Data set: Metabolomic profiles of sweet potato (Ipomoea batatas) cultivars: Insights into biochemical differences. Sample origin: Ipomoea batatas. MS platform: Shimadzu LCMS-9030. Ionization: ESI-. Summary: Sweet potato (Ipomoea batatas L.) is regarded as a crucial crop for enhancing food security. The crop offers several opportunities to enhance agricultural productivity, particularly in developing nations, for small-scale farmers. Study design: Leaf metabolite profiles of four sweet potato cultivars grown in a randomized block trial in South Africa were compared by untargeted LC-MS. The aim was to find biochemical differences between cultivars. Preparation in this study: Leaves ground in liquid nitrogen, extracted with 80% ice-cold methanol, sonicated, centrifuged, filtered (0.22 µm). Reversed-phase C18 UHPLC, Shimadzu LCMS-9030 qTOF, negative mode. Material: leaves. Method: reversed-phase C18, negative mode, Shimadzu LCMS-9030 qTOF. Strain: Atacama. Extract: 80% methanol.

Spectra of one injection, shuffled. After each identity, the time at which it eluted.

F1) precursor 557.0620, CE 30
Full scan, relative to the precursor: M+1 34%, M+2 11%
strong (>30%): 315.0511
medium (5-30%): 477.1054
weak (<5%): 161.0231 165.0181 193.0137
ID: C22H21O15S-; most likely C22H22O15S as [M-H]-. No structure assigned. (p = 0.99). tR 4.03 min.
Assigned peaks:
- 477.1054 = C22H21O12- (loss of SO3)
- 315.0511 = C16H11O7-
- 193.0137 = C9H5O5-

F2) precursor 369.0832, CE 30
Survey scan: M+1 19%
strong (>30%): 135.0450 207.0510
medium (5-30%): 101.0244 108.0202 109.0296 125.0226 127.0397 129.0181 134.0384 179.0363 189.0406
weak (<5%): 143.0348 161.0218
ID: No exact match. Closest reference: Chlorogenic Acid, O=C(C=Cc1ccc(O)c(O)c1)OC1CC(O)(C(=O)O)CC(O)C1O ([M-H]- 353.0878), shifted by +15.9949 (+O). Ion C16H17O10-, neutral C16H18O10. Suggests an extra oxygen (hydroxylated or oxidized form). The link is tentative. tR 1.32 min.
Assigned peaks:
- 207.0510 = C7H11O7- (loss of C9H6O3)
- 189.0406 = C7H9O6- (loss of C9H8O4)
- 143.0348 = C6H7O4-
- 135.0450 = C8H7O2-
- 127.0397 = C6H7O3-
- 109.0296 = C6H5O2-
- 101.0244 = C4H5O3-

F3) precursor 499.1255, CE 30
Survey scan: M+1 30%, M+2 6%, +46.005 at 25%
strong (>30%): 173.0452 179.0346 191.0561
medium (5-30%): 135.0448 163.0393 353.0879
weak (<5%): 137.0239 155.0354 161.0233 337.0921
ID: C25H23O11-; most likely C25H24O11 as [M-H]-. No structure assigned. (p = 1.00). tR 3.96 min.
Possible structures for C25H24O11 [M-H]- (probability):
- 4% O=C(C=Cc1ccc(O)c(O)c1)OC1CC(O)(C(=O)O)CC(O)C1OC(=O)C=Cc1ccc(O)cc1
- 4% O=C(C=Cc1cccc(O)c1)OC1CC(O)(C(=O)O)CC(O)C1OC(=O)C=Cc1ccc(O)c(O)c1
- 4% O=C(C=Cc1ccc(O)cc1)OC1CC(O)(C(=O)O)CC(O)C1OC(=O)C=Cc1ccc(O)c(O)c1 (in silico)
- 4% O=C(C=Cc1ccc(O)cc1)OC1CC(O)(C(=O)O)CC(OC(=O)C=Cc2ccc(O)c(O)c2)C1O
- 84% something else
Assigned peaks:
- 353.0879 = C16H17O9- (loss of C9H6O2)
- 191.0561 = C7H11O6-
- 179.0346 = C9H7O4-
- 173.0452 = C7H9O5-
- 163.0393 = C9H7O3-
- 135.0448 = C8H7O2-

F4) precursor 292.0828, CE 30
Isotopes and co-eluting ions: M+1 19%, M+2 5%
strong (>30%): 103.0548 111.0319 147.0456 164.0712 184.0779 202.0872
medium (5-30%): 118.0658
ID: C14H14NO6-; most likely C14H15NO6 as [M-H]-. No structure assigned. Class: Carboxylic acids and derivatives. (p = 1.00). tR 3.63 min.
Possible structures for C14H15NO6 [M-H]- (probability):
- 19% O=C(CCC(=O)C(=O)O)NC(Cc1ccccc1)C(=O)O (in silico)
- 4% O=C(O)CCC(=O)C(=O)NC(Cc1ccccc1)C(=O)O (in silico)
- 77% something else
Assigned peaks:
- 202.0872 = C12H12NO2- (loss of C2H2O4)
- 164.0712 = C9H10NO2- (loss of C5H4O4)
- 147.0456 = C9H7O2- (loss of C5H7NO4)
- 118.0658 = C8H8N- (loss of C6H6O6)
- 111.0319 = C5H5NO2-•
- 103.0548 = C8H7- (loss of C6H7NO6)

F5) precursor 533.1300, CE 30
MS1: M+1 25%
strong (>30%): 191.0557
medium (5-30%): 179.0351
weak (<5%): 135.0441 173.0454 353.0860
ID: C25H25O13-; most likely C25H26O13 as [M-H]-. No structure assigned. Class: Organooxygen compounds. (p = 0.99). tR 3.03 min.
Assigned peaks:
- 191.0557 = C7H11O6-
- 179.0351 = C9H7O4-

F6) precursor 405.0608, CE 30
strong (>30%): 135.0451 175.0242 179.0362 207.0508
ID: The ion is C16H18ClO10-. This ion alone may not settle the call. (p = 0.90). tR 2.07 min.
Assigned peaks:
- 207.0508 = C7H11O7- (loss of C9H7ClO3)
- 175.0242 = C6H7O6-
- 135.0451 = C8H7O2-

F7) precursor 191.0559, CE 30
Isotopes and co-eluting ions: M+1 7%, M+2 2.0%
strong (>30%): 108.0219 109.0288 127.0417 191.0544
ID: The ion is C7H11O6-. Possibly formed in the source. (p = 0.97). tR 3.08 min.
Assigned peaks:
- 191.0544 = C7H11O6- precursor
- 109.0288 = C6H5O2- (loss of CH6O4)
- 108.0219 = C6H4O2-•

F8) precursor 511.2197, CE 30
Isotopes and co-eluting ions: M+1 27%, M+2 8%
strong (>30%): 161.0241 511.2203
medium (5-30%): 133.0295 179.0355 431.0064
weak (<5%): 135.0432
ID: C25H35O11-; most likely C25H36O11 as [M-H]-. No structure assigned. (p = 0.99). tR 4.06 min.
Assigned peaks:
- 511.2203 = C25H35O11- precursor
- 179.0355 = C9H7O4-
- 161.0241 = C9H5O3-
- 133.0295 = C8H5O2-

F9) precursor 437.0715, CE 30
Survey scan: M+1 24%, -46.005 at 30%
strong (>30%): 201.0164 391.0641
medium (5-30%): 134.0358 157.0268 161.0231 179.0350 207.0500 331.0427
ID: The ion is C17H18NaO12-. This ion alone may not settle the call. (p = 0.98). tR 2.40 min.
Assigned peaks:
- 391.0641 = C16H16NaO10- (loss of CH2O2)
- 331.0427 = C14H12NaO8- (loss of C3H6O4)
- 207.0500 = C7H11O7-
- 201.0164 = C9H6NaO4-
- 179.0350 = C9H7O4-
- 157.0268 = C8H6NaO2-

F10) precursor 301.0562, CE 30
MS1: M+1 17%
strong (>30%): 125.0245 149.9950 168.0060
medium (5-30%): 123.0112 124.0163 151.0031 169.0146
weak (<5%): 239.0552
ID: C12H13O9-; most likely C12H14O9 as [M-H]-. No structure assigned. (p = 0.99). tR 1.35 min.
Assigned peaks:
- 169.0146 = C7H5O5- (loss of C5H8O4)
- 168.0060 = C7H4O5-•
- 125.0245 = C6H5O3- (loss of C6H8O6)
- 124.0163 = C6H4O3-•

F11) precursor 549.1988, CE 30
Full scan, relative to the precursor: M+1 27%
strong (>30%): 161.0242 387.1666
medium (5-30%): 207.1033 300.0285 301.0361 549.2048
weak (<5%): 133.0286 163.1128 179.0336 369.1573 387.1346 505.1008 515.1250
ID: The ion is C27H33O12-. (p = 0.99). tR 4.00 min.
Assigned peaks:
- 387.1666 = C18H27O9- (loss of C9H6O3)
- 301.0361 = C15H9O7-
- 300.0285 = C15H8O7-•
- 207.1033 = C12H15O3-
- 163.1128 = C11H15O-
- 161.0242 = C9H5O3-

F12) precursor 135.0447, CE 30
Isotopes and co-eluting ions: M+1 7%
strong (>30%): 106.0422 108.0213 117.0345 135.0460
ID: The ion is C8H7O2-. Possibly formed in the source. (p = 0.92). tR 2.97 min.
Assigned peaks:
- 135.0460 = C8H7O2- precursor
- 117.0345 = C8H5O- (loss of H2O)
- 108.0213 = C6H4O2-•
- 106.0422 = C7H6O-•

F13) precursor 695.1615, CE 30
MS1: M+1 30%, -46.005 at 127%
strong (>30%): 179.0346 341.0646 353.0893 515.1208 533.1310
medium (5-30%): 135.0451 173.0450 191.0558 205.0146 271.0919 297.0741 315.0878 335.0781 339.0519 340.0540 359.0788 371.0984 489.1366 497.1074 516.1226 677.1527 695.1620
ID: The ion is C34H31O16-. Class: Organooxygen compounds. (p = 0.99). tR 3.93 min.
Assigned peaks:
- 695.1620 = C34H31O16- precursor
- 677.1527 = C34H29O15- (loss of H2O)
- 533.1310 = C25H25O13- (loss of C9H6O3)
- 515.1208 = C25H23O12- (loss of C9H8O4)
- 497.1074 = C25H21O11- (loss of C9H10O5)
- 371.0984 = C16H19O10-
- 341.0646 = C18H13O7-
- 339.0519 = C18H11O7-
- 335.0781 = C16H15O8-
- 315.0878 = C17H15O6-
- 191.0558 = C7H11O6-
- 179.0346 = C9H7O4-
- 173.0450 = C7H9O5-
- 135.0451 = C8H7O2-

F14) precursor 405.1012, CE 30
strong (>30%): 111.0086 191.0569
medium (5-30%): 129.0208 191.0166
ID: The ion is C14H22NaO12-. This ion alone may not settle the call. (p = 0.97). tR 0.89 min.
Assigned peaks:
- 191.0569 = C7H11O6-
- 191.0166 = C4H8NaO7-
- 111.0086 = C5H3O3-

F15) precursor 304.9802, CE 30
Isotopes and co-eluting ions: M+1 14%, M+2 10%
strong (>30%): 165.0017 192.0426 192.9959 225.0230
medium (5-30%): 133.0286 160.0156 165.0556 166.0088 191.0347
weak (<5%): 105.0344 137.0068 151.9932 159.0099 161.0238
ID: C10H9O7S2-; most likely C10H10O7S2 as [M-H]-. No structure assigned. (p = 0.92). tR 3.91 min.
Assigned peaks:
- 225.0230 = C10H9O4S- (loss of SO3)
- 192.9959 = C9H5O3S- (loss of CH4O4S)
- 192.0426 = C10H8O4-•
- 191.0347 = C10H7O4- (loss of H2O3S2)
- 166.0088 = C8H6O2S-•
- 165.0556 = C9H9O3- (loss of CO4S2)
- 165.0017 = C8H5O2S- (loss of C2H4O5S)
- 161.0238 = C9H5O3- (loss of CH4O4S2)
- 137.0068 = C7H5OS- (loss of C3H4O6S)
- 133.0286 = C8H5O2- (loss of C2H4O5S2)
- 105.0344 = C7H5O- (loss of C3H4O6S2)

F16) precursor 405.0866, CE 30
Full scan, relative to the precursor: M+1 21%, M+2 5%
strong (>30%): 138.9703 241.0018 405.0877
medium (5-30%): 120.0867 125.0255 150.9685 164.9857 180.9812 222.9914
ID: C16H21O10S-; most likely C16H22O10S as [M-H]-. No structure assigned. (p = 0.95). tR 3.90 min.
Possible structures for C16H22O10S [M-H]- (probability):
- 6% C=CCc1ccc(OC2OC(COS(=O)(=O)O)C(O)C(O)C2O)c(OC)c1 (in silico)
- 4% CC(=O)CCc1ccc(OC2OC(COS(=O)(=O)O)C(O)C(O)C2O)cc1 (in silico)
- 90% something else
Assigned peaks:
- 405.0877 = C16H21O10S- precursor
- 241.0018 = C6H9O8S- (loss of C10H12O2)
- 222.9914 = C6H7O7S- (loss of C10H14O3)
- 180.9812 = C4H5O6S-
- 164.9857 = C4H5O5S-
- 138.9703 = C2H3O5S-

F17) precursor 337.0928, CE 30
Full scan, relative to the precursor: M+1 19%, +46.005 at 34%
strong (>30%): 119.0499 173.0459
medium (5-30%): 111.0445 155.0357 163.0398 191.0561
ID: C16H18O8, seen as [M-H]-. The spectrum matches 4-P-Coumaroylquinic acid, OC1(C(=O)O)CC(O)C(OC(=O)C=Cc2ccc(O)cc2)C(O)C1 (MSI level 2). Class: Organic oxygen compounds / Organooxygen compounds. tR 3.55 min.
Assigned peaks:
- 191.0561 = C7H11O6- quinate
- 173.0459 = C7H9O5- (piece *C1C(O)CC(O)(C(=O)O)CC1O)
- 163.0398 = C9H7O3- coumarate
- 155.0357 = C7H7O4- (loss of C9H10O4)
- 119.0499 = C8H7O- (piece *C=Cc1ccc(O)cc1)
- 111.0445 = C6H7O2-

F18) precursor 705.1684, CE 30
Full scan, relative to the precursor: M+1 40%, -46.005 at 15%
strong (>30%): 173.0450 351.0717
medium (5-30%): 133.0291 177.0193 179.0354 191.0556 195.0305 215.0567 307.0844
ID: The ion is C32H33O18-. Class: Organooxygen compounds. (p = 0.98). tR 3.26 min.
Assigned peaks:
- 351.0717 = C16H15O9-
- 215.0567 = C9H11O6-
- 195.0305 = C9H7O5-
- 191.0556 = C7H11O6-
- 179.0354 = C9H7O4-
- 177.0193 = C9H5O4-
- 173.0450 = C7H9O5-
- 133.0291 = C8H5O2-

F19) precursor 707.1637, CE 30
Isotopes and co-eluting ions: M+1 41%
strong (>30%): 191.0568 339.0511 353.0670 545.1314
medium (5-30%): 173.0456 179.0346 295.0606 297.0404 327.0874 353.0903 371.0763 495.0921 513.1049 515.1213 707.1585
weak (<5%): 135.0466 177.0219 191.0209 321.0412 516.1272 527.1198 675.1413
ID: The ion is C35H31O16-. Class: 2-arylbenzofuran flavonoids. (p = 0.99). tR 3.98 min.
Assigned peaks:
- 707.1585 = C35H31O16- precursor
- 545.1314 = C26H25O13- (loss of C9H6O3)
- 515.1213 = C25H23O12- (loss of C10H8O4)
- 513.1049 = C25H21O12- (loss of C10H10O4)
- 495.0921 = C25H19O11-
- 371.0763 = C19H15O8-
- 353.0670 = C19H13O7-
- 339.0511 = C18H11O7-
- 327.0874 = C18H15O6-
- 297.0404 = C16H9O6-
- 295.0606 = C17H11O5-
- 191.0568 = C7H11O6-
- 179.0346 = C9H7O4-
- 173.0456 = C7H9O5-

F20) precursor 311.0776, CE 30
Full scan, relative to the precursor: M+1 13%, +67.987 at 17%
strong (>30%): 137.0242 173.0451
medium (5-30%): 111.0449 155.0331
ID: The ion is C14H15O8-. Class: Organooxygen compounds. (p = 1.00). tR 1.89 min.
Assigned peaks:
- 173.0451 = C7H9O5- (loss of C7H6O3)
- 137.0242 = C7H5O3- (loss of C7H10O5)
- 111.0449 = C6H7O2-

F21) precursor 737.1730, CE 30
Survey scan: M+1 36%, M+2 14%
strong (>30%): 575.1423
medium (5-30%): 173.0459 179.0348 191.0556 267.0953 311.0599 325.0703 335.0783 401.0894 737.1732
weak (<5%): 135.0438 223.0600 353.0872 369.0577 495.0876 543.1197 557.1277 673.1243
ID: C36H33O17-; most likely C36H34O17 as [M-H]-. No structure assigned. (p = 0.92). tR 4.07 min.
Assigned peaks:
- 737.1732 = C36H33O17- precursor
- 575.1423 = C27H27O14- (loss of C9H6O3)
- 401.0894 = C20H17O9-
- 353.0872 = C16H17O9-
- 335.0783 = C16H15O8-
- 325.0703 = C18H13O6-
- 311.0599 = C10H15O11-
- 191.0556 = C7H11O6-
- 179.0348 = C9H7O4-
- 173.0459 = C7H9O5-

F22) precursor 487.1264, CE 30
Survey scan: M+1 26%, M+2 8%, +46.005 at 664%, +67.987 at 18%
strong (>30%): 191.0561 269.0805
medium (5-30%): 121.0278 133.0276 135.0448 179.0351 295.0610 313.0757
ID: The ion is C24H23O11-. This ion alone may not settle the call. (p = 0.90). tR 3.61 min.
Assigned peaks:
- 295.0610 = C17H11O5- (loss of C7H12O6)
- 269.0805 = C16H13O4-
- 191.0561 = C7H11O6-
- 179.0351 = C9H7O4-
- 135.0448 = C8H7O2-

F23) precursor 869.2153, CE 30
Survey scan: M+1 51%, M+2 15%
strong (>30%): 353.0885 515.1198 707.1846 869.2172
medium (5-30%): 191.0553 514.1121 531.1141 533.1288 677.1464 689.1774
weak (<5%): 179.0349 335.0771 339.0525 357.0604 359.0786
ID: The ion is C41H41O21-. (p = 0.91). tR 3.74 min.
Assigned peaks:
- 869.2172 = C41H41O21- precursor
- 707.1846 = C32H35O18- (loss of C9H6O3)
- 677.1464 = C34H29O15- (loss of C7H12O6)
- 533.1288 = C25H25O13-
- 531.1141 = C25H23O13-
- 515.1198 = C25H23O12-
- 514.1121 = C25H22O12-•
- 359.0786 = C18H15O8-
- 357.0604 = C18H13O8-
- 353.0885 = C16H17O9-
- 335.0771 = C16H15O8-
- 191.0553 = C7H11O6-
- 179.0349 = C9H7O4-

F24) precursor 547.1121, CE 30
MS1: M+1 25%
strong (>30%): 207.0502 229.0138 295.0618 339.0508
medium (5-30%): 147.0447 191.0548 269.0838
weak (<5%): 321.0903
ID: The ion is C25H23O14-. (p = 0.94). tR 3.55 min.
Assigned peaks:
- 339.0508 = C18H11O7-
- 321.0903 = C23H13O2-
- 295.0618 = C17H11O5-
- 207.0502 = C7H11O7-
- 191.0548 = C7H11O6-
- 147.0447 = C9H7O2-

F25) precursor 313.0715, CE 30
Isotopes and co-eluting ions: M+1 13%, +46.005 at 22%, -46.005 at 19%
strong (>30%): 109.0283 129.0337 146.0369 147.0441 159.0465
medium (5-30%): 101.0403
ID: The ion is C17H13O6-. (p = 1.00). tR 3.59 min.
Assigned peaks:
- 147.0441 = C9H7O2- (loss of C8H6O4)
- 146.0369 = C9H6O2-•
- 129.0337 = C9H5O- (loss of C8H8O5)
- 101.0403 = C8H5-
